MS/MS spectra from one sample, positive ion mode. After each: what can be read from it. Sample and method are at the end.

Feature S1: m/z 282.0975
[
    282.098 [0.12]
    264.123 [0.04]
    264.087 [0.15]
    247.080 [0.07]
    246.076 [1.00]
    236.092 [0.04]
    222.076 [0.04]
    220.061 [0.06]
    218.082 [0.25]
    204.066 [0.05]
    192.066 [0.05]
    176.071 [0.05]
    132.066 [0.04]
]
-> Ion formula C13H16NO6+; adduct and structure open. tR 1.4 min.
Annotated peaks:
282.098 C13H16NO6+ precursor
264.087 C13H14NO5+
246.076 C13H12NO4+
236.092 C12H14NO4+
222.076 C11H12NO4+
220.061 C11H10NO4+
218.082 C12H12NO3+
204.066 C11H10NO3+
192.066 C10H10NO3+
176.071 C10H10NO2+
132.066 C5H10NO3+

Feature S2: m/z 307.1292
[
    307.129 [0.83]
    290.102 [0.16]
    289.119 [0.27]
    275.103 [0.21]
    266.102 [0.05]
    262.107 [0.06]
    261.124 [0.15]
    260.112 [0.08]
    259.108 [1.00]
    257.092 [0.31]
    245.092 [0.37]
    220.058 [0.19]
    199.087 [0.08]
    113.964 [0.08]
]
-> Ion formula C15H19N2O5+; adduct and structure open. tR 1.6 min.
Annotated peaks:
307.129 C15H19N2O5+ precursor
290.102 C15H16NO5+
289.119 C15H17N2O4+
275.103 C14H15N2O4+
266.102 C13H16NO5+
262.107 C14H16NO4+
261.124 C14H17N2O3+
259.108 C14H15N2O3+
257.092 C14H13N2O3+
245.092 C13H13N2O3+
199.087 C12H11N2O+

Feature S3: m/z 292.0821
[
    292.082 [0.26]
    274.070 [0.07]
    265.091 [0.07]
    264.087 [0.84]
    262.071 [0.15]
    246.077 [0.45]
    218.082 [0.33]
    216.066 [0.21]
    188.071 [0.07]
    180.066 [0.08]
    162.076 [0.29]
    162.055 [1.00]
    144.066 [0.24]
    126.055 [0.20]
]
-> Ion formula C14H14NO6+; adduct and structure open. tR 1.8 min.
Annotated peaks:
292.082 C14H14NO6+ precursor
274.070 C14H12NO5+
264.087 C13H14NO5+
262.071 C13H12NO5+
246.077 C13H12NO4+
218.082 C12H12NO3+
216.066 C12H10NO3+
188.071 C11H10NO2+
180.066 C9H10NO3+
162.055 C9H8NO2+
144.066 C6H10NO3+

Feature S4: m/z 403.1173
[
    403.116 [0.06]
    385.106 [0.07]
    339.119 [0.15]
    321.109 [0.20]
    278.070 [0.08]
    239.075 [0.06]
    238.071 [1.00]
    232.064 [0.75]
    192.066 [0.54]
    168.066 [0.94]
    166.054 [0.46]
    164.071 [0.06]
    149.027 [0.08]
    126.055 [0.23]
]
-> C16H23N2O8S+; most likely C16H22N2O8S as [M+H]+. No structure assigned. Likely class: Carboxylic acids and derivatives. tR 1.5 min.
Annotated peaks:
403.116 C16H23N2O8S+ precursor
385.106 C16H21N2O7S+
339.119 C15H19N2O7+
321.109 C15H17N2O6+
278.070 C10H16NO6S+
238.071 C11H12NO5+
232.064 C9H14NO4S+
192.066 C10H10NO3+
168.066 C8H10NO3+
166.054 C5H12NO3S+
164.071 C9H10NO2+
149.027 C5H9O3S+

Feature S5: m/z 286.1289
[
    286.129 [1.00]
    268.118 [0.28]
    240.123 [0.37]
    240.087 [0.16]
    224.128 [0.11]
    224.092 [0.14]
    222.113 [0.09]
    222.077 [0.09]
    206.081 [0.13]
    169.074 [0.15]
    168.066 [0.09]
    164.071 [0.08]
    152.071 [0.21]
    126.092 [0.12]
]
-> Ion formula C13H20NO6+; adduct and structure open. tR 1.8 min.
Annotated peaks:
286.129 C13H20NO6+ precursor
268.118 C13H18NO5+
240.123 C12H18NO4+
240.087 C11H14NO5+
224.128 C12H18NO3+
224.092 C11H14NO4+
222.113 C12H16NO3+
222.077 C11H12NO4+
206.081 C11H12NO3+
169.074 C8H11NO3+•
168.066 C8H10NO3+
164.071 C9H10NO2+
152.071 C8H10NO2+
126.092 C7H12NO+

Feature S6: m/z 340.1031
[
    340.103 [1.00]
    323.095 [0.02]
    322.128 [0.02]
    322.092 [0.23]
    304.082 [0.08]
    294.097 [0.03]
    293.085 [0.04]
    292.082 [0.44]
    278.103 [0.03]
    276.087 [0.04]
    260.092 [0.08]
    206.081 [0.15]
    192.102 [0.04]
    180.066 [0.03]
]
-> C15H18NO8+; most likely C15H17NO8 as [M+H]+. No structure assigned. tR 2.0 min.
Annotated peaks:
340.103 C15H18NO8+ precursor
322.092 C15H16NO7+
304.082 C15H14NO6+
294.097 C14H16NO6+
292.082 C14H14NO6+
278.103 C14H16NO5+
276.087 C14H14NO5+
260.092 C14H14NO4+
206.081 C11H12NO3+
192.102 C11H14NO2+
180.066 C9H10NO3+
Possible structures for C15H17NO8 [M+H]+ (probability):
O=C1NC2C(O)C(O)C(O)C(CO)C2c2cc3c(c(O)c21)OCO3 (0.30)
O=C(O)C(C(=O)O)=C(C(=O)O)c1ccc(N(CCO)CCO)cc1 (0.04)
none of these (0.66)

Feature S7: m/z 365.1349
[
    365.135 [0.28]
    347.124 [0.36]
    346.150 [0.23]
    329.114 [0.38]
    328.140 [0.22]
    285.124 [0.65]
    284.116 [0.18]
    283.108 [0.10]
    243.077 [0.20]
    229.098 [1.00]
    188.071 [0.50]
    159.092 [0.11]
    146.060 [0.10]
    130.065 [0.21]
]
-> Ion formula C17H21N2O7+; adduct and structure open. Likely class: Carboxylic acids and derivatives. tR 1.7 min.
Annotated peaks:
365.135 C17H21N2O7+ precursor
347.124 C17H19N2O6+
329.114 C17H17N2O5+
285.124 C16H17N2O3+
284.116 C16H16N2O3+•
283.108 C16H15N2O3+
243.077 C13H11N2O3+
229.098 C13H13N2O2+
188.071 C11H10NO2+
159.092 C10H11N2+
146.060 C9H8NO+
130.065 C9H8N+

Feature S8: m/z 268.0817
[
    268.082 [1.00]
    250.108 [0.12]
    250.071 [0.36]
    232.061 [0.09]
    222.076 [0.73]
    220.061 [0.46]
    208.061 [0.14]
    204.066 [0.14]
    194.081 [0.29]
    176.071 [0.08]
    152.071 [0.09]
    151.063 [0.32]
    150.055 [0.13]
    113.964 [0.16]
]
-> Ion formula C12H14NO6+; adduct and structure open. tR 1.3 min.
Annotated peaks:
268.082 C12H14NO6+ precursor
250.071 C12H12NO5+
232.061 C12H10NO4+
222.076 C11H12NO4+
220.061 C11H10NO4+
208.061 C10H10NO4+
204.066 C11H10NO3+
194.081 C10H12NO3+
176.071 C10H10NO2+
152.071 C8H10NO2+
151.063 C8H9NO2+•
150.055 C8H8NO2+

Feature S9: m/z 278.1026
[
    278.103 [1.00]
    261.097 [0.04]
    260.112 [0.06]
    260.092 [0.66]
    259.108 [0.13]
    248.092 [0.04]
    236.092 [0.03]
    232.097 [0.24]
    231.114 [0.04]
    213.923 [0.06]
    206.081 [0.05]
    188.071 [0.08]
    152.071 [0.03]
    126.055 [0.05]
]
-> Ion formula C14H16NO5+; adduct and structure open. tR 1.8 min.
Annotated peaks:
278.103 C14H16NO5+ precursor
260.092 C14H14NO4+
248.092 C13H14NO4+
236.092 C12H14NO4+
232.097 C13H14NO3+
206.081 C11H12NO3+
188.071 C11H10NO2+
152.071 C8H10NO2+

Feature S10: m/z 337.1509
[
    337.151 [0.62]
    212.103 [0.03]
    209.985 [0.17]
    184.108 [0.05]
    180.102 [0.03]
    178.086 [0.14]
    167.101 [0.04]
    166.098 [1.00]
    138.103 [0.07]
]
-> Formula C15H20N4O5 ([M+H]+), rings plus double bonds: 8. No structure assigned. tR 1.6 min.
Annotated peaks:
337.151 C15H21N4O5+ precursor
184.108 C8H14N3O2+
178.086 C10H12NO2+
166.098 C8H12N3O+
138.103 C7H12N3+

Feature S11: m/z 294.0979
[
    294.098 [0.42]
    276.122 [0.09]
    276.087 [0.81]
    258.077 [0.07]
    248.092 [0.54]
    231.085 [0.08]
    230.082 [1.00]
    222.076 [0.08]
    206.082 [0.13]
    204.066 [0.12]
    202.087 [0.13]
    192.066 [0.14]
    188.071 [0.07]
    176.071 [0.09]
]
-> C14H16NO6+; most likely C14H15NO6 as [M+H]+. No structure assigned. tR 1.9 min.
Annotated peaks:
294.098 C14H16NO6+ precursor
276.087 C14H14NO5+
258.077 C14H12NO4+
248.092 C13H14NO4+
230.082 C13H12NO3+
222.076 C11H12NO4+
206.082 C11H12NO3+
204.066 C11H10NO3+
202.087 C12H12NO2+
192.066 C10H10NO3+
188.071 C11H10NO2+
176.071 C10H10NO2+

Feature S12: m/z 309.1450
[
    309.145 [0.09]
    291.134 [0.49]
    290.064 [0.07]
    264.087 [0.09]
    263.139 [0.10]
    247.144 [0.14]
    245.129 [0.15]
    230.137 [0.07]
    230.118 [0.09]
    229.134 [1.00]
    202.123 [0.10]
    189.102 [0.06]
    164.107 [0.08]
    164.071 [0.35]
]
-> C15H21N2O5+; most likely C15H20N2O5 as [M+H]+. No structure assigned. Likely class: Carboxylic acids and derivatives. tR 2.0 min.
Annotated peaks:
309.145 C15H21N2O5+ precursor
291.134 C15H19N2O4+
264.087 C13H14NO5+
263.139 C14H19N2O3+
247.144 C14H19N2O2+
245.129 C14H17N2O2+
230.118 C14H16NO2+
229.134 C14H17N2O+
202.123 C13H16NO+
189.102 C11H13N2O+
164.107 C10H14NO+
164.071 C9H10NO2+

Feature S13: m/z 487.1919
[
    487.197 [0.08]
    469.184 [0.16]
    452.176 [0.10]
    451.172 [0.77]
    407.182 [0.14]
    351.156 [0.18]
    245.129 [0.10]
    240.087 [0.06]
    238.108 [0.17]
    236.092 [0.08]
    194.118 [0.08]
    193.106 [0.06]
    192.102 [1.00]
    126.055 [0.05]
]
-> Level 4: C21H31N2O11+. tR 1.7 min.
Annotated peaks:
487.197 C21H31N2O11+ precursor
469.184 C21H29N2O10+
451.172 C21H27N2O9+
407.182 C20H27N2O7+
351.156 C17H23N2O6+
245.129 C14H17N2O2+
240.087 C11H14NO5+
238.108 C12H16NO4+
236.092 C12H14NO4+
194.118 C11H16NO2+
192.102 C11H14NO2+

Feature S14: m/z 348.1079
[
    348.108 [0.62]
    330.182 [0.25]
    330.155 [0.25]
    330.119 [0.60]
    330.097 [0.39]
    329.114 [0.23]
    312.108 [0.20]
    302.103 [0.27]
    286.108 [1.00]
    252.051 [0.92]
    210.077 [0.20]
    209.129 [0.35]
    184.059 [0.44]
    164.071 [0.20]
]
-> Ion formula C17H18NO7+; adduct and structure open. tR 1.5 min.
Annotated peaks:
348.108 C17H18NO7+ precursor
330.097 C17H16NO6+
302.103 C16H16NO5+
286.108 C16H16NO4+
252.051 C11H10NO6+
210.077 C10H12NO4+
164.071 C9H10NO2+

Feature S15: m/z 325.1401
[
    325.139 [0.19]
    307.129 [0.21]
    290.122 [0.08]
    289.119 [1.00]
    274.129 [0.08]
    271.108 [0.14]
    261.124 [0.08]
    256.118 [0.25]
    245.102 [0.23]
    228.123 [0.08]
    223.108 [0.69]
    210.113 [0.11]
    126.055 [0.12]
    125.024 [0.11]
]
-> Ion formula C15H21N2O6+; adduct and structure open. tR 1.6 min.
Annotated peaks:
325.139 C15H21N2O6+ precursor
307.129 C15H19N2O5+
289.119 C15H17N2O4+
271.108 C15H15N2O3+
261.124 C14H17N2O3+
256.118 C12H18NO5+
245.102 C11H17O6+
228.123 C11H18NO4+
223.108 C11H15N2O3+
210.113 C11H16NO3+
125.024 C6H5O3+

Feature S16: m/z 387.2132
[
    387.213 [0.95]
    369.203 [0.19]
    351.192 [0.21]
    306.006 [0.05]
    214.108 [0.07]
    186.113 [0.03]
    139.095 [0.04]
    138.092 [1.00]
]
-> Best formula C18H30N2O7 as [M+H]+; not identified further. tR 1.7 min.
Annotated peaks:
387.213 C18H31N2O7+ precursor
369.203 C18H29N2O6+
351.192 C18H27N2O5+
214.108 C10H16NO4+
138.092 C8H12NO+

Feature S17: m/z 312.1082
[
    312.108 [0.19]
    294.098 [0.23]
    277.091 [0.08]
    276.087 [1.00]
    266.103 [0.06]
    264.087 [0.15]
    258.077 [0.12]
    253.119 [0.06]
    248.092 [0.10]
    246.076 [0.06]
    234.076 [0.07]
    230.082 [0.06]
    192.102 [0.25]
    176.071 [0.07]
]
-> Ion formula C14H18NO7+; adduct and structure open. Co-elutes with S14, which gives this ion as a fragment: possibly formed in the source. tR 1.5 min.
Annotated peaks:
312.108 C14H18NO7+ precursor
294.098 C14H16NO6+
276.087 C14H14NO5+
266.103 C13H16NO5+
264.087 C13H14NO5+
258.077 C14H12NO4+
248.092 C13H14NO4+
246.076 C13H12NO4+
234.076 C12H12NO4+
230.082 C13H12NO3+
192.102 C11H14NO2+
176.071 C10H10NO2+

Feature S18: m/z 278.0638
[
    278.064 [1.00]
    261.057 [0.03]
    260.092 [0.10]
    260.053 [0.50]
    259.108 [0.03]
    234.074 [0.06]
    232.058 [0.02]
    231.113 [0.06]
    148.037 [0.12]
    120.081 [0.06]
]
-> C11H13NNaO6+; most likely C11H13NO6 as [M+Na]+. No structure assigned. tR 2.0 min.
Annotated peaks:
278.064 C11H13NNaO6+ precursor
260.053 C11H11NNaO5+
234.074 C10H13NNaO4+
148.037 C6H7NNaO2+
120.081 C8H10N+

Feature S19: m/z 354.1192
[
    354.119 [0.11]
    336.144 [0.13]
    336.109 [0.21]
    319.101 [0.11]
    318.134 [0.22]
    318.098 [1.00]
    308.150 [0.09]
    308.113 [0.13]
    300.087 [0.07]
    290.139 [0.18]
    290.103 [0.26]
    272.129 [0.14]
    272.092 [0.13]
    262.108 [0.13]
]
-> Ion formula probably C16H20NO8+. tR 1.9 min.
Annotated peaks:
354.119 C16H20NO8+ precursor
336.109 C16H18NO7+
318.098 C16H16NO6+
308.113 C15H18NO6+
300.087 C16H14NO5+
290.103 C15H16NO5+
272.092 C15H14NO4+
262.108 C14H16NO4+

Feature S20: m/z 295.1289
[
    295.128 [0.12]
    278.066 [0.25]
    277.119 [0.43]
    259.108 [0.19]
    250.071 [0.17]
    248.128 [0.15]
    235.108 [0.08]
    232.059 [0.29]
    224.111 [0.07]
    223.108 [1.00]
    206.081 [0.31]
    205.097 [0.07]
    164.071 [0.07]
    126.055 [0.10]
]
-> C14H19N2O5+; most likely C14H18N2O5 as [M+H]+. No structure assigned. tR 1.5 min.
Annotated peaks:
295.128 C14H19N2O5+ precursor
277.119 C14H17N2O4+
259.108 C14H15N2O3+
250.071 C12H12NO5+
235.108 C12H15N2O3+
223.108 C11H15N2O3+
206.081 C11H12NO3+
205.097 C11H13N2O2+
164.071 C9H10NO2+

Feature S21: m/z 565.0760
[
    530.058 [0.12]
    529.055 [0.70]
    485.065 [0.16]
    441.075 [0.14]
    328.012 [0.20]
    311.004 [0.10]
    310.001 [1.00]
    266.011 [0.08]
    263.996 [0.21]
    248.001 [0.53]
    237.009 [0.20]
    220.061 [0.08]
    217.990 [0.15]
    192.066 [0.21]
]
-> Not annotated. tR 2.0 min.

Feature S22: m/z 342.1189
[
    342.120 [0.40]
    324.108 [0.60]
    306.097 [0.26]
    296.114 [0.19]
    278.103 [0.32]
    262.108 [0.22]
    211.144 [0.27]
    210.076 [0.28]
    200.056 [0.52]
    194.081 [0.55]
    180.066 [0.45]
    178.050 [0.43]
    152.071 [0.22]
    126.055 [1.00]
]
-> C15H20NO8+; most likely C15H19NO8 as [M+H]+. No structure assigned. tR 1.6 min.
Annotated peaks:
342.120 C15H20NO8+ precursor
324.108 C15H18NO7+
306.097 C15H16NO6+
296.114 C14H18NO6+
278.103 C14H16NO5+
262.108 C14H16NO4+
210.076 C10H12NO4+
200.056 C8H10NO5+
194.081 C10H12NO3+
180.066 C9H10NO3+
178.050 C9H8NO3+
152.071 C8H10NO2+

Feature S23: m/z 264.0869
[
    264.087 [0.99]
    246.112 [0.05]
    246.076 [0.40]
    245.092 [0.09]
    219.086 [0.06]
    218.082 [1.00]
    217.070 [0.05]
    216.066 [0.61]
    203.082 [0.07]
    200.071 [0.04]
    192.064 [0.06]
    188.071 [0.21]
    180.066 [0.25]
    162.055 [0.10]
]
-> Ion formula C13H14NO5+; adduct and structure open. tR 1.8 min.
Annotated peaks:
264.087 C13H14NO5+ precursor
246.076 C13H12NO4+
218.082 C12H12NO3+
216.066 C12H10NO3+
200.071 C12H10NO2+
188.071 C11H10NO2+
180.066 C9H10NO3+
162.055 C9H8NO2+

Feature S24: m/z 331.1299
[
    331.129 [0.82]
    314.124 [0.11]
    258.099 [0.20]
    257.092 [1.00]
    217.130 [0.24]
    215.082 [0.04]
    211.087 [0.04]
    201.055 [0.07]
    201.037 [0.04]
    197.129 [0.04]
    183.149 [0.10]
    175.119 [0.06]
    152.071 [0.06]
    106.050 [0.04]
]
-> Unknown. tR 1.4 min.

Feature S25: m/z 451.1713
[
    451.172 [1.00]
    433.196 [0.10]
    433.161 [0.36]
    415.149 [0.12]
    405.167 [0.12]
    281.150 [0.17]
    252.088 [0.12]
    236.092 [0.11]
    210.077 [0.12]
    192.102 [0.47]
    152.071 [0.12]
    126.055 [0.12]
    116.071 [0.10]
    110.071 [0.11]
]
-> Ion formula probably C21H27N2O9+. tR 1.9 min.
Annotated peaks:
451.172 C21H27N2O9+ precursor
433.161 C21H25N2O8+
415.149 C21H23N2O7+
405.167 C20H25N2O7+
281.150 C14H21N2O4+
252.088 C12H14NO5+
236.092 C12H14NO4+
210.077 C10H12NO4+
192.102 C11H14NO2+
152.071 C8H10NO2+
116.071 C5H10NO2+

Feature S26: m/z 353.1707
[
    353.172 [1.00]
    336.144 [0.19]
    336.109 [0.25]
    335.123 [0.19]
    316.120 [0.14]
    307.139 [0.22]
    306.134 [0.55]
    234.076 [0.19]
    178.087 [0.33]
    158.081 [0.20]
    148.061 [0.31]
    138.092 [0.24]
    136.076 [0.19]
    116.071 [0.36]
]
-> Ion formula probably C17H25N2O6+. tR 1.4 min.
Annotated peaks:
353.172 C17H25N2O6+ precursor
336.144 C17H22NO6+
306.134 C16H20NO5+
234.076 C12H12NO4+
178.087 C10H12NO2+
158.081 C7H12NO3+
148.061 C5H10NO4+
138.092 C8H12NO+
136.076 C8H10NO+
116.071 C5H10NO2+

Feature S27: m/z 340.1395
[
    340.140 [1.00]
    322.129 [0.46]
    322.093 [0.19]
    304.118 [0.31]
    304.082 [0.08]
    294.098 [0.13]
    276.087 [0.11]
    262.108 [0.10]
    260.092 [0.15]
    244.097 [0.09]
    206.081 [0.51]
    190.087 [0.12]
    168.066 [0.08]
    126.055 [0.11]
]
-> C16H22NO7+; most likely C16H21NO7 as [M+H]+. No structure assigned. tR 1.7 min.
Annotated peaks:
340.140 C16H22NO7+ precursor
322.129 C16H20NO6+
304.118 C16H18NO5+
294.098 C14H16NO6+
276.087 C14H14NO5+
262.108 C14H16NO4+
260.092 C14H14NO4+
244.097 C14H14NO3+
206.081 C11H12NO3+
190.087 C11H12NO2+
168.066 C8H10NO3+

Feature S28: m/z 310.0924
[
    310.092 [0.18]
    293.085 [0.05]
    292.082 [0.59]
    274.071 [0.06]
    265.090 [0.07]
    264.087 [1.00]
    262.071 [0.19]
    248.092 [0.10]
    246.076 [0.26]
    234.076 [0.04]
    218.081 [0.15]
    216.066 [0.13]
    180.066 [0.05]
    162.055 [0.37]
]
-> Ion formula C14H16NO7+; adduct and structure open. Likely class: Carboxylic acids and derivatives. tR 1.9 min.
Annotated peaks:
310.092 C14H16NO7+ precursor
292.082 C14H14NO6+
274.071 C14H12NO5+
264.087 C13H14NO5+
262.071 C13H12NO5+
248.092 C13H14NO4+
246.076 C13H12NO4+
234.076 C12H12NO4+
218.081 C12H12NO3+
216.066 C12H10NO3+
180.066 C9H10NO3+
162.055 C9H8NO2+

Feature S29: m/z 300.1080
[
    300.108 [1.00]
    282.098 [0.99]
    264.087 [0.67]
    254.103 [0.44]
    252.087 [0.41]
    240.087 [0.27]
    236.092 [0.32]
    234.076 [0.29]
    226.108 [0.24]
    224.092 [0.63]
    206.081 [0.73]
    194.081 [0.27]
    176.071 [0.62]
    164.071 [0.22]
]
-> Ion formula C13H18NO7+; adduct and structure open. tR 1.4 min.
Annotated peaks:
300.108 C13H18NO7+ precursor
282.098 C13H16NO6+
264.087 C13H14NO5+
254.103 C12H16NO5+
252.087 C12H14NO5+
240.087 C11H14NO5+
236.092 C12H14NO4+
234.076 C12H12NO4+
226.108 C11H16NO4+
224.092 C11H14NO4+
206.081 C11H12NO3+
194.081 C10H12NO3+
176.071 C10H10NO2+
164.071 C9H10NO2+

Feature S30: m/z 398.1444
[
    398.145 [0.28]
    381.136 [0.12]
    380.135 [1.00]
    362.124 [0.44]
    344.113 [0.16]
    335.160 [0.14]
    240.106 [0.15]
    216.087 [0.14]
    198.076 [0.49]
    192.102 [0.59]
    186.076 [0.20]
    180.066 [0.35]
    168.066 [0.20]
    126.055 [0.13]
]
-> C18H24NO9+; most likely C18H23NO9 as [M+H]+. No structure assigned. tR 1.6 min.
Annotated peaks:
398.145 C18H24NO9+ precursor
380.135 C18H22NO8+
362.124 C18H20NO7+
344.113 C18H18NO6+
216.087 C9H14NO5+
198.076 C9H12NO4+
192.102 C11H14NO2+
186.076 C8H12NO4+
180.066 C9H10NO3+
168.066 C8H10NO3+

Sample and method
Organism: Herbiconiux sp. YR403
Acquired on: Q Exactive
Study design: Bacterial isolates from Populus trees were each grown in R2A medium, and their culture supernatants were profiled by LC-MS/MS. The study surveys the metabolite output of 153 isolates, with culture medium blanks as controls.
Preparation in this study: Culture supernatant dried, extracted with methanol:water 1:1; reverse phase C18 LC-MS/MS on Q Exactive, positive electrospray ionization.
Medium: R2A
Strain: Herbiconiux sp. YR403
Method: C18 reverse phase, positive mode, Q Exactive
Extract: methanol-water (1:1)
Material: culture supernatant
Project: Populus trees 153 microbial isolates
Tags: Populus tree, Plant-microbiome
